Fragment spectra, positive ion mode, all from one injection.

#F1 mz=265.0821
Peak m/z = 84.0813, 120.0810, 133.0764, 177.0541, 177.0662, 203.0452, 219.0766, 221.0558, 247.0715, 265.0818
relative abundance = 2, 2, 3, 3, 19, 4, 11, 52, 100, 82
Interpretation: Assigned ions: 247.0715 C12H11N2O4+, 221.0558 C10H9N2O4+, 177.0662 C9H9N2O2+. Ion formula probably C12H13N2O5+. (p = 0.64). RT = 3.0 min

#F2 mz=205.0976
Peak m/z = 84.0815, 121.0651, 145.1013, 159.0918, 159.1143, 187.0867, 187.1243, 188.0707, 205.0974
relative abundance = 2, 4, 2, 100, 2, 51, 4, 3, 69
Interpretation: Fragment formulas: 187.0867 C11H11N2O+, 159.0918 C10H11N2+. Composition C11H13N2O2+; not identified further. (p = 1.00). RT = 3.0 min

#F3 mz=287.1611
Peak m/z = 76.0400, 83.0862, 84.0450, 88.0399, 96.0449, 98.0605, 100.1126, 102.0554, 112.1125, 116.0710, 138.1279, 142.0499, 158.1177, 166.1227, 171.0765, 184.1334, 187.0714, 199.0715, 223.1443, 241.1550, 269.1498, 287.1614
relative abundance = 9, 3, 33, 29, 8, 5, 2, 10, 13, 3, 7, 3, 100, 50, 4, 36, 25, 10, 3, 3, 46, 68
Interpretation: Main product ions: 269.1498 C13H21N2O4+, 166.1227 C10H16NO+, 158.1177 C8H16NO2+. Composition C13H23N2O5+; not identified further. Class: Carboxylic acids and derivatives. (p = 0.96). RT = 3.0 min

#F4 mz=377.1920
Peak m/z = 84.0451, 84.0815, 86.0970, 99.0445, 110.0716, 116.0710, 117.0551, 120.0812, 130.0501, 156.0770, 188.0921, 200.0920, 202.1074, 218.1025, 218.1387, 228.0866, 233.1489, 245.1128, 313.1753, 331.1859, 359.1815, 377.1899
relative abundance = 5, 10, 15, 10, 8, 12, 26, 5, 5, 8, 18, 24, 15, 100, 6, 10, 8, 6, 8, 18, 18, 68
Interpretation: Not annotated. RT = 3.0 min

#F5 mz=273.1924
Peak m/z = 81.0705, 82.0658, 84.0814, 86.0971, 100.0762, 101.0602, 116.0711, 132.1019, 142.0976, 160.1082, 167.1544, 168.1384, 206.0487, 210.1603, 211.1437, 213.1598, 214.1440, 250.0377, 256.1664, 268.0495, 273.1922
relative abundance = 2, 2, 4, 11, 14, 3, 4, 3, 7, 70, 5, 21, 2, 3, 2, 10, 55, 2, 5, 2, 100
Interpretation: Assigned ions: 214.1440 C11H20NO3+, 160.1082 C6H14N3O2+. C12H25N4O3+; most likely C12H24N4O3 as [M+H]+. No structure assigned. (p = 0.96). RT = 3.1 min.
Structure candidates for C12H24N4O3 [M+H]+, most likely first: CCC(C)C(NC(=O)CCCCNC(=N)N)C(=O)O (in silico) 0.18; CC(C)CC(NC(=O)CCCCNC(=N)N)C(=O)O (in silico) 0.04; none of these 0.78

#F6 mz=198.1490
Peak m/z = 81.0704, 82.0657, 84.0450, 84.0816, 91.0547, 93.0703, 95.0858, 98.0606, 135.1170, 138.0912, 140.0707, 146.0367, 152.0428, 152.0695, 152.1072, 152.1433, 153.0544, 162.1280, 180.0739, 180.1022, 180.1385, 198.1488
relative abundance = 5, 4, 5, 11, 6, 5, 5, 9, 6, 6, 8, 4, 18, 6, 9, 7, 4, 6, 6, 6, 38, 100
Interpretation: Assigned ions: 180.1385 C11H18NO+, 152.1072 C9H14NO+, 98.0606 C5H8NO+, 84.0816 C5H10N+. Composition C11H20NO2+; not identified further. (p = 0.96). RT = 3.1 min

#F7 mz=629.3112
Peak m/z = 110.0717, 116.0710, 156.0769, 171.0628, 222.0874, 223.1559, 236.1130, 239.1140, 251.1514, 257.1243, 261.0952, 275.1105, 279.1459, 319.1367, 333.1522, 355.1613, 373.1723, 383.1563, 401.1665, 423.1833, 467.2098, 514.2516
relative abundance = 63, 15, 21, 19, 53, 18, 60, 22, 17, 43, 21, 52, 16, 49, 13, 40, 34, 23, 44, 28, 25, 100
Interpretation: Assigned ions: 514.2516 C22H36N5O9+, 110.0717 C5H8N3+. C27H45N6O11+; most likely C27H44N6O11 as [M+H]+. No structure assigned. (p = 0.95). RT = 3.1 min.
Structure candidates for C27H44N6O11 [M+H]+, most likely first: CCC(C)C(NC(=O)C(Cc1cnc[nH]1)NC(=O)C(NCC(=O)C(O)C(O)C(O)CO)C(C)O)C(=O)N1CCCC1C(=O)O (in silico) 0.15; none of these 0.85

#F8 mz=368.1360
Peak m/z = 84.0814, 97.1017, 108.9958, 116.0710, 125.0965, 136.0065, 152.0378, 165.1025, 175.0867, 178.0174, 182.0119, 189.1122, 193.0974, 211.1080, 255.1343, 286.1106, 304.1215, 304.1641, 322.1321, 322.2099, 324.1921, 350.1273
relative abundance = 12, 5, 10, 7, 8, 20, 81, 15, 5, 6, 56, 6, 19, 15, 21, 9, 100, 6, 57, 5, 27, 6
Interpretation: Peaks explained: 322.1321 C13H24NO6S+, 304.1215 C13H22NO5S+, 182.0119 C4H8NO5S+, 152.0378 C4H10NO3S+. C14H26NO8S+; most likely C14H25NO8S as [M+H]+. No structure assigned. (p = 0.92). RT = 3.2 min.
Structure candidates for C14H25NO8S [M+H]+, most likely first: O=C(O)CCCCCCCC(=O)CC(NCCS(=O)(=O)O)C(=O)O (in silico) 0.16; none of these 0.84

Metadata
Species: Mus musculus
MS platform: Q Exactive
Preparation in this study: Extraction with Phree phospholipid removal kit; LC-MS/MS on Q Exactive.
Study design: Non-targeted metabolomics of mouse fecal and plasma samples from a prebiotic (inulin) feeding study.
Material: feces
Extract: Phree phospholipid removal kit
Treatment: inulin prebiotic
Project: Plasma and Fecal Samples
Tags: metabolomics, plasma
Repository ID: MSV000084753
